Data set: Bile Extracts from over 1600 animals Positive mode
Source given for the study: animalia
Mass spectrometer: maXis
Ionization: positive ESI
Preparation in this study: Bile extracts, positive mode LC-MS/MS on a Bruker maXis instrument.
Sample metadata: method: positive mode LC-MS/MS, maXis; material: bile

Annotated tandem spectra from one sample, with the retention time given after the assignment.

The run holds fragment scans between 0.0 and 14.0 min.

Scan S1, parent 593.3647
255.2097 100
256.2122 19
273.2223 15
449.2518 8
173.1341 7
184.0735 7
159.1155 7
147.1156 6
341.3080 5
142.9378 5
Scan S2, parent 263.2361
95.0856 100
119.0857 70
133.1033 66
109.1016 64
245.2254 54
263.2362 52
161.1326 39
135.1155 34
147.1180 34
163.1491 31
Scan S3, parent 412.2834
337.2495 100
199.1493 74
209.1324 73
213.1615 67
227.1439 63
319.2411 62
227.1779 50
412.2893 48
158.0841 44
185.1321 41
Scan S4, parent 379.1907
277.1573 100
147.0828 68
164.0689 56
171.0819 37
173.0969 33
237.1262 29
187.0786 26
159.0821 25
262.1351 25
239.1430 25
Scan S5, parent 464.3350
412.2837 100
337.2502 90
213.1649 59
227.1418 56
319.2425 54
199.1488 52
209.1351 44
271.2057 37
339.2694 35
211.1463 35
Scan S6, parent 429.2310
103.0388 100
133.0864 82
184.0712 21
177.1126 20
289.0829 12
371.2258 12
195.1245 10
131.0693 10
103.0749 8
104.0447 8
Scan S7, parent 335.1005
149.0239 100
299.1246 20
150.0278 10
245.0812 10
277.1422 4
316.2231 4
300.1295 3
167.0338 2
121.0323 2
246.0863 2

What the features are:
S1 (593.3647): C33H53O9+; most likely C33H52O9 as [M+H]+. No structure assigned. tR 6.45 min.
Peaks:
- m/z 147.1156 C11H15+
- m/z 159.1155 C12H15+
- m/z 255.2097 C19H27+
- m/z 273.2223 C19H29O+
- m/z 449.2518 C25H37O7+
Structure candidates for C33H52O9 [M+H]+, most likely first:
- CC1CCC2(OC1)OC1CC3C4CCC5CC(OC(=O)C(O)C(O)C(O)C(O)C=O)CCC5(C)C4CCC3(C)C1C2C, p=0.20
- CC1CCC2(OC1)OC1CC3C4CCC5CC(OC6OC(C(=O)O)C(O)C(O)C6O)CCC5(C)C4CCC3(C)C1C2C (in silico), p=0.09
- something else, p=0.71
S2 (263.2361): Ion formula C18H31O+; adduct and structure open. Likely class: Fatty Acyls. tR 7.26 min.
Peaks:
- m/z 95.0856 C7H11+
- m/z 109.1016 C8H13+
- m/z 119.0857 C9H11+
- m/z 135.1155 C10H15+
- m/z 161.1326 C12H17+
- m/z 163.1491 C12H19+
- m/z 245.2254 C18H29+ (H2O lost)
- m/z 263.2362 precursor
S3 (412.2834): Ion formula C26H38NO3+; adduct and structure open. Likely class: Steroids and steroid derivatives. tR 4.66 min.
Peaks:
- m/z 185.1321 C14H17+
- m/z 199.1493 C15H19+
- m/z 209.1324 C16H17+
- m/z 227.1439 C16H19O+
- m/z 227.1779 C17H23+
- m/z 319.2411 C24H31+ (C2H7NO3 lost)
- m/z 337.2495 C24H33O+ (C2H5NO2 lost)
S4 (379.1907): C21H28FO5+; most likely C21H27FO5 as [M+H]+. No structure assigned. Likely class: Steroids and steroid derivatives. tR 4.45 min.
Peaks:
- m/z 159.0821 C8H12FO2+
- m/z 171.0819 C9H12FO2+
- m/z 237.1262 C14H18FO2+
Structure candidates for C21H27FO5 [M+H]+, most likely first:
- CC1CC2C3CC=C4CC(=O)C=CC4(C)C3(F)C(O)CC2(C)C1(O)C(=O)O, p=0.30
- CC1CC2C3CC(F)C4=CC(=O)C=CC4(C)C3C(O)CC2(C)C1(O)C(=O)O, p=0.13
- CC12C=CC=CC1=CCC1C3CC(O)C(O)(C(=O)CO)C3(C)CC(O)C12F, p=0.08
- CC1CC2C3CCC4=CC(=O)C=CC4C3(F)C(O)CC2(C)C1(O)C(=O)CO, p=0.04
- CC1CC2C(CC(O)C3(F)C2CC=C2CC(=O)C=CC23C)C1(O)C(=O)CO, p=0.04
- something else, p=0.41
S5 (464.3350): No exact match. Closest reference: glycocholic acid, CC(CCC(=O)NCC(=O)O)C1CCC2C3C(O)CC4CC(O)CCC4(C)C3CC(O)C12C ([M+H-H2O]+ 448.3057), shifted by +16.0313 (+CH4). 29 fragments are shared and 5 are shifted. That gives C27H46NO5+. The link is tentative. tR 5.53 min.
Peaks:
- m/z 199.1488 C15H19+
- m/z 211.1463 C16H19+
- m/z 213.1649 C16H21+
- m/z 227.1418 C16H19O+
- m/z 319.2425 C24H31+
- m/z 337.2502 C24H33O+
- m/z 412.2837 C26H38NO3+ (CH8O2 lost)
S6 (429.2310): Ion formula C18H37O11+; adduct and structure open. tR 2.80 min.
Peaks:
- m/z 103.0388 C4H7O3+
- m/z 103.0749 C5H11O2+
- m/z 131.0693 C6H11O3+
- m/z 133.0864 C6H13O3+
- m/z 177.1126 C8H17O4+
- m/z 371.2258 C16H35O9+ (C2H2O2 lost)
S7 (335.1005): C16H21ClNaO4+; most likely C16H21ClO4 as [M+Na]+. No structure assigned. Likely class: Benzene and substituted derivatives. tR 6.32 min.
Peaks:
- m/z 149.0239 C8H5O3+
- m/z 277.1422 C16H21O4+ (ClNa lost)
- m/z 299.1246 C16H20NaO4+ (HCl lost)
Structure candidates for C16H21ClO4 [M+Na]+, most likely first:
- 1-O-butyl 2-O-(1-chlorobutyl) benzene-1,2-dicarboxylate, CCCCOC(=O)c1ccccc1C(=O)OC(Cl)CCC, p=0.07
- 1-O-butyl 2-O-(4-chlorobutyl) benzene-1,2-dicarboxylate, CCCCOC(=O)c1ccccc1C(=O)OCCCCCl, p=0.06
- something else, p=0.87
